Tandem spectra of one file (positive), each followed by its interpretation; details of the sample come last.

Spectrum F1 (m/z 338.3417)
dominant (over 50%): 338.3419 [C22H44NO+ (precursor)] | major (15 to 50%): 83.0856 [C6H11+]	95.0856 [C7H11+]	97.1013 [C7H13+]	111.1169 [C8H15+]	303.3049 [C22H39+]	321.3152 [C22H41O+] | minor (4 to 15%): 57.0703 [C4H9+]	69.0701 [C5H9+]	71.0858 [C5H11+]	81.0700 [C6H9+]	85.1012 [C6H13+]	100.0757 [C5H10NO+]	109.1014 [C8H13+]	111.0806 [C7H11O+]	114.0915 [C6H12NO+]	121.1012 [C9H13+]	123.1166 [C9H15+]	125.1326 [C9H17+]	128.1071 [C7H14NO+]	135.1168 [C10H15+]	149.1326 [C11H17+]
Lipid FA 22:1 amide (C22H43NO, [M+H]+), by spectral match. Double-bond position and branching are not determined.

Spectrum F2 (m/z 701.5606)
dominant (over 50%): 184.0737 [C5H15NO4P+] | trace (up to 4%): 142.9390	522.5443	540.1234	542.6328	544.5369
sphingomyelin; SM 34:2;O2; C39H77N2O6P; [M+H]+.

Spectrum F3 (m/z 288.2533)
dominant (over 50%): 106.0865 [C4H12NO2+] | major (15 to 50%): 88.0759 [C4H10NO+]	227.2005 [C14H27O2+]	288.2539 [C16H34NO3+ (precursor)] | trace (up to 4%): 270.2443 [C16H32NO2+]
C16H33NO3, seen as [M+H]+. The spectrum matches Lauryl diethanolamide, CCCCCCCCCCCC(=O)N(CCO)CCO (MSI level 2). The spectrum does not place double bonds or branches.

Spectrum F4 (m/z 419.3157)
dominant (over 50%): 71.0858 [C5H11+]	85.1013 [C6H13+]	149.0235 [C8H5O3+] | major (15 to 50%): 57.0703 [C4H9+] | minor (4 to 15%): 127.1484 [C9H19+]	167.0347 [C8H7O4+]
Formula only (level 4): C26H42O4, [M+H]+.

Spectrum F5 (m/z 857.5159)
dominant (over 50%): 283.0193 [C6H13NaO9P+] | minor (4 to 15%): 120.9868	468.9445	575.5000 [C35H68NaO4+]	597.4866	812.3705
Likely formula C43H79O13P ([M+Na]+, ion C43H79NaO13P+). Confidence 0.96.

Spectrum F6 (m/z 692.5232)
dominant (over 50%): 184.0736 [C5H15NO4P+] | trace (up to 4%): 539.5541
PC 29:0, C37H74NO8P, [M+H]+; phosphatidylcholine by its class-specific fragments.

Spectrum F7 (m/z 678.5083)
dominant (over 50%): 184.0736 [C5H15NO4P+] | trace (up to 4%): 678.5057 [C36H73NO8P+ (precursor)]
[M+H]+ of PC 28:0, C36H72NO8P (rule-based lipid annotation). Sum composition; the individual chains are not resolved.

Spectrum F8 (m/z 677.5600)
dominant (over 50%): 184.0735 [C5H15NO4P+] | major (15 to 50%): 185.0766 | minor (4 to 15%): 186.0776 | trace (up to 4%): 59.0497	352.6985	548.3203
sphingomyelin; SM 32:0;O2; C37H77N2O6P; [M+H]+. Only the total of carbons and double bonds is known.

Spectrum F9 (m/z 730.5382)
dominant (over 50%): 184.0736 [C5H15NO4P+] | trace (up to 4%): 86.0967
Level 3: PC 32:2 | C40H76NO8P | [M+H]+.

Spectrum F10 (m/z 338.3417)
dominant (over 50%): 338.3418 [C22H44NO+ (precursor)] | major (15 to 50%): 83.0856 [C6H11+]	95.0856 [C7H11+]	97.1013 [C7H13+]	111.1169 [C8H15+]	135.1169 [C10H15+]	303.3046 [C22H39+]	321.3153 [C22H41O+] | minor (4 to 15%): 57.0702 [C4H9+]	69.0701 [C5H9+]	71.0858 [C5H11+]	81.0700 [C6H9+]	85.1013 [C6H13+]	109.1013 [C8H13+]	111.0803 [C7H11O+]	114.0916 [C6H12NO+]	121.1013 [C9H13+]	123.1168 [C9H15+]	125.1323 [C9H17+]	128.1069 [C7H14NO+]	149.1326 [C11H17+]	163.1482 [C12H19+]
FA 22:1 amide, C22H43NO, [M+H]+ (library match).

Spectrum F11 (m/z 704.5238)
dominant (over 50%): 184.0736 [C5H15NO4P+] | trace (up to 4%): 86.0965	704.5236 [C38H75NO8P+ (precursor)]
Likely formula C38H74NO8P ([M+H]+, ion C38H75NO8P+). Confidence 1.00.

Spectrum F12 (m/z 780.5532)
dominant (over 50%): 184.0736 [C5H15NO4P+] | trace (up to 4%): 84.9078	319.0842	375.9439	555.8966	608.4354
Level 3: PC 36:5 | C44H78NO8P | [M+H]+.

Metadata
Species: Homo sapiens
Mass spectrometer: Thermo Q Exactive Orbitrap
Strain: 22Rv1
Genotype: THEM6 knockout 1 (CRISPR)
Extract: butanol-methanol 1:1
Material: prostate cancer cells
This injection: condition: 22rv1_T6_KO1; chromatography: Reversed phase; Acquity CSH C18 (100 x 2.1mm, 1.7um)
Study: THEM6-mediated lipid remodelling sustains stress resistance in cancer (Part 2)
